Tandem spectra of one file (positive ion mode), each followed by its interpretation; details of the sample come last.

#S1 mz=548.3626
strong (>30%): 89.0594 [C4H9O2+] 133.0857 177.1120 [C8H17O4+]
medium (5-30%): 87.0443 [C4H7O2+] 107.0706 [C4H11O3+] 159.0830 221.1392 503.3101 548.3639 [C24H54NO12+ (precursor)]
weak (<5%): 81.9797 85.8638 111.1017 131.0710 131.9739 134.0899 203.1067 220.1882 261.7437 283.1794 357.6966 360.1298 490.4030
-> Ion C24H54NO12+, likely [M+NH4]+ of C24H50O12; structure open. Estimated probability 0.93. Retention 208 s.
Chance of each structure for C24H50O12 [M+NH4]+: CCOCCOCCOCCOCCOCCOCCOCCOCCOCCOCCOCCO (in silico), p=13% | something else, p=87%

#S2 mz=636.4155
strong (>30%): 89.0595 [C4H9O2+] 133.0859 177.1120 [C8H17O4+]
medium (5-30%): 87.0439 [C4H7O2+] 107.0697 [C4H11O3+] 131.0701 [C6H11O3+] 134.0881 221.1364
weak (<5%): 51.0780 90.0630 128.9490 129.9193 175.0961 [C8H15O4+] 228.0199 231.9456 331.1305 331.8614 346.0174 389.8991 464.1176 495.8531 598.3318
-> Ion C28H62NO14+, likely [M+NH4]+ of C28H58O14; structure open. Estimated probability 0.92. Retention 225 s.
Chance of each structure for C28H58O14 [M+NH4]+: CCOCCOCCOCCOCCOCCOCCOCCOCCOCCOCCOCCOCCOCCO, p=19% | OCCOCCOCCOCCOCCOCCOCCCCOCCOCCOCCOCCOCCOCCO (in silico), p=13% | something else, p=68%

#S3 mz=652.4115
strong (>30%): 89.0595 [C4H9O2+] 133.0858 177.1122 [C8H17O4+]
medium (5-30%): 87.0437 [C4H7O2+] 131.0701 [C6H11O3+] 175.0966 [C8H15O4+]
weak (<5%): 72.0696 107.0702 134.0896 150.8416 151.0967 152.8428 186.8276 200.9445 221.1404 241.0195 252.8958 310.1194 339.8826 423.2002 429.8198 556.4959
-> C28H58O15, [M+NH4]+: HO-PEG14-OH or an isomer (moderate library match). OCCOCCOCCOCCOCCOCCOCCOCCOCCOCCOCCOCCOCCOCCO. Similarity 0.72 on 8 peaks. Retention 229 s.

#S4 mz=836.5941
strong (>30%): 89.0593 [C4H9O2+] 133.0858 177.1120 [C8H17O4+]
medium (5-30%): 85.1008 [C6H13+] 87.0437 [C4H7O2+] 117.0909 [C6H13O2+] 131.0703 [C6H11O3+] 137.0823 277.9825 360.0301 385.1762 408.4453 531.0927 639.2848 691.6099
weak (<5%): 53.0469 53.9172 164.1154 218.1498 267.1390 337.8425 727.9712
-> Ion C40H86NO16+, likely [M+NH4]+ of C40H82O16; structure open. Estimated probability 0.91. Retention 536 s.

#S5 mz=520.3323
strong (>30%): 89.0594 [C4H9O2+] 133.0858 177.1121 [C8H17O4+]
medium (5-30%): 87.0440 [C4H7O2+] 107.0701 131.0702 [C6H11O3+] 299.0619
weak (<5%): 54.0631 56.9815 106.9246 111.1095 134.0891 175.0967 [C8H15O4+] 209.9031 221.1373 [C10H21O5+] 250.1161 283.9449 295.7105 362.0858 467.2512 473.3329 503.3080
-> Formula C22H46O12, ion [M+NH4]+. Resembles undecaethylene glycol (OCCOCCOCCOCCOCCOCCOCCOCCOCCOCCOCCO) but not peak for peak; possibly an isomer. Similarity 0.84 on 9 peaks. Retention 209 s.

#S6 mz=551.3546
strong (>30%): 551.3554 [C29H52NaO8+ (precursor)]
medium (5-30%): 287.1460 [C12H24NaO6+] 425.2145 [C20H34NaO8+] 465.2457 [C23H38NaO8+ loss of C6H14]
weak (<5%): 171.0627 180.9060 199.0941 [C8H16NaO4+] 213.1109 213.1459 215.0891 [C8H16NaO5+] 227.1260 232.7989 243.1204 [C10H20NaO5+] 259.1152 271.1508 [C12H24NaO5+] 303.1425 313.8108 331.1726 [C14H28NaO7+] 433.1148 479.2565 491.1548 532.3748
-> Ion C29H52NaO8+, likely [M+Na]+ of C29H52O8; structure open. Estimated probability 0.95. Retention 556 s.
Chance of each structure for C29H52O8 [M+Na]+: CCCCCCC(C)(C)c1ccc(OCCOCCOCCOCCOCCOCCOCCO)cc1, p=30% | CCC(C)(C)CC(C)(C)c1ccc(OCCOCCOCCOCCOCCOCCOCCO)cc1 (in silico), p=6% | something else, p=64%

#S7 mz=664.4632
strong (>30%): 647.4359 [C34H63O11+ loss of NH3] 648.4390
medium (5-30%): 277.2160 [C18H29O2+] 321.2423 [C20H33O3+] 535.3103 [C26H47O11+] 649.4410
weak (<5%): 221.1385 233.1897 [C16H25O+] 235.1325 265.1648 278.2195 279.1595 299.1847 303.2316 309.1903 353.2163 447.2571 536.3141 559.3837 603.4099 [C32H59O10+ loss of C2H7NO] 604.4139
-> Ion C34H66NO11+, likely [M+NH4]+ of C34H62O11; structure open. Estimated probability 0.96. Retention 542 s.
Chance of each structure for C34H62O11 [M+NH4]+: Oxtoxynol-10, CC(C)(C)CC(C)(C)c1ccc(OCCOCCOCCOCCOCCOCCOCCOCCOCCOCCO)cc1, p=48% | CCCCCC(C)(C)c1ccc(OCCOCCOCCOCCOCCOCCOCCOCCOCCOCCO)cc1, p=7% | CCCCCCCCc1ccc(OCCOCCOCCOCCOCCOCCOCCOCCOCCOCCO)cc1, p=4% | CCCCCCCCc1ccccc1OCCOCCOCCOCCOCCOCCOCCOCCOCCOCCO, p=4% | something else, p=37%

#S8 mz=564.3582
strong (>30%): 89.0594 [C4H9O2+] 133.0858 177.1122 [C8H17O4+]
medium (5-30%): 87.0441 [C4H7O2+] 107.0704 134.0889 175.0966 [C8H15O4+] 221.1396
weak (<5%): 59.9664 63.9924 76.0938 99.0454 131.0711 137.1144 159.0833 188.9252 202.9696 203.1456 283.1747 481.4038 492.7700 547.3304 [C24H51O13+ loss of NH3]
-> Level 3: C24H50O13 | [M+NH4]+ | dodecaethylene glycol or isomer | OCCOCCOCCOCCOCCOCCOCCOCCOCCOCCOCCOCCO. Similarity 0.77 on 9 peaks. Retention 213 s.

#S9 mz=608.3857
strong (>30%): 89.0594 [C4H9O2+] 133.0858
medium (5-30%): 87.0438 [C4H7O2+] 131.0703 175.0964 177.1120 [C8H17O4+] 221.1382 [C10H21O5+]
weak (<5%): 107.0704 151.0967 283.1763 427.0968 591.3591
-> Formula C26H54O14, ion [M+NH4]+. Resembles HO-PEG13-OH (OCCOCCOCCOCCOCCOCCOCCOCCOCCOCCOCCOCCOCCO) but not peak for peak; possibly an isomer. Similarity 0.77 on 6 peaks. Retention 223 s.

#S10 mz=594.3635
strong (>30%): 104.1067 [C5H14NO+] 558.3409 [C32H48NO7+ loss of 2 H2O] 576.3517 [C32H50NO8+ loss of H2O] 577.3583 [C32H51NO8+•] 594.3630 [C32H52NO9+ (precursor)]
medium (5-30%): 132.1020 [C6H14NO2+] 559.3425
weak (<5%): 50.0803 68.9127 199.9310 284.0046 [C10H6NO9+] 416.7579 459.0233 520.6963 524.7013
-> Best ion formula, uncertain: C32H52NO9+. Estimated probability 0.60. Retention 319 s.
Chance of each structure for C32H51NO9 [M+H]+: CCC(C)C(=O)OC1C(O)C2C(CN3CC(C)CCC3C2(C)O)C2CC34OC5(O)C(O)CCC3(C)C5CC(O)C4C21O, p=8% | CCC(C)C(=O)OC12C(O)C(O)C3C(CN4CC(C)CCC4C3(C)O)C1CC13OC4(O)C(O)CCC1(C)C4CC(O)C23, p=5% | Protoveratridine, CCC(C)C(=O)OC1CCC2(C)C3CC(O)C4C5(O)C(O)C(O)C6C(CN7CC(C)CCC7C6(C)O)C5CC42OC13O, p=4% | CCC(C)C(=O)C12CC(O)C3C4(O)C(O)C(O)C5C(CN6CC(C)CCC6C5(C)O)C4CC34OC1(O)C(O)CCC42C, p=4% | something else, p=79%

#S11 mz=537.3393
strong (>30%): 537.3392 [C28H50NaO8+ (precursor)]
medium (5-30%): 199.0937 [C8H16NaO4+] 227.2006 [C14H27O2+] 271.1503 [C12H24NaO5+] 287.1469 [C12H24NaO6+] 425.2139 [C20H34NaO8+] 465.2446 [C23H38NaO8+ loss of C5H12]
weak (<5%): 155.0681 [C6H12NaO3+] 185.0787 [C7H14NaO4+] 215.0896 [C8H16NaO5+] 227.1269 [C12H19O4+] 228.2045 237.2239 243.1205 [C10H20NaO5+] 245.2470 [C15H33O2+] 259.1143 [C10H20NaO6+] 299.0595 303.1395 [C12H24NaO7+] 331.1741 [C16H27O7+] 403.3547 496.5429 517.0523
-> Ion C28H50NaO8+, likely [M+Na]+ of C28H50O8; structure open. Estimated probability 0.98. Retention 544 s.
Chance of each structure for C28H50O8 [M+Na]+: CC(C)(C)CC(C)(C)c1ccc(OCCOCCOCCOCCOCCOCCOCCO)cc1, p=48% | something else, p=52%

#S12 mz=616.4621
strong (>30%): 89.0594 [C4H9O2+] 133.0858
medium (5-30%): 71.0852 [C5H11+] 85.1010 [C6H13+] 87.0437 [C4H7O2+] 107.0701 [C4H11O3+] 117.0910 [C6H13O2+] 141.1638 177.1120 [C8H17O4+] 221.1377 [C10H21O5+] 229.2158 [C14H29O2+] 273.2415 [C16H33O3+] 283.1746 [C12H27O7+]
weak (<5%): 57.0699 [C4H9+] 73.0645 [C4H9O+] 99.1164 [C7H15+] 131.0696 [C6H11O3+] 135.1008 [C6H15O3+] 161.1169 [C8H17O3+] 185.1892 [C12H25O+] 459.2778 599.4354 [C30H63O11+ loss of NH3]
-> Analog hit: Polidocanol | CCCCCCCCCCCCOCCOCCOCCOCCOCCOCCOCCOCCOCCO | [M+NH4]+ | delta +15.9949 | +O. Formula C30H62O11, [M+NH4]+. Likely change: an extra oxygen (hydroxylated or oxidized form). Treat the relationship as a lead only. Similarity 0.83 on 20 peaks. Retention 538 s.

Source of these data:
MS platform: LTQ Orbitrap Elite
Study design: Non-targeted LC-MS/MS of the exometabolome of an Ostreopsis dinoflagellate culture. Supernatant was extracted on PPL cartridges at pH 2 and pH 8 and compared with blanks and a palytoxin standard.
This injection: method: HCD 25 fragmentation; run type: standard; material: palytoxin standard
Study: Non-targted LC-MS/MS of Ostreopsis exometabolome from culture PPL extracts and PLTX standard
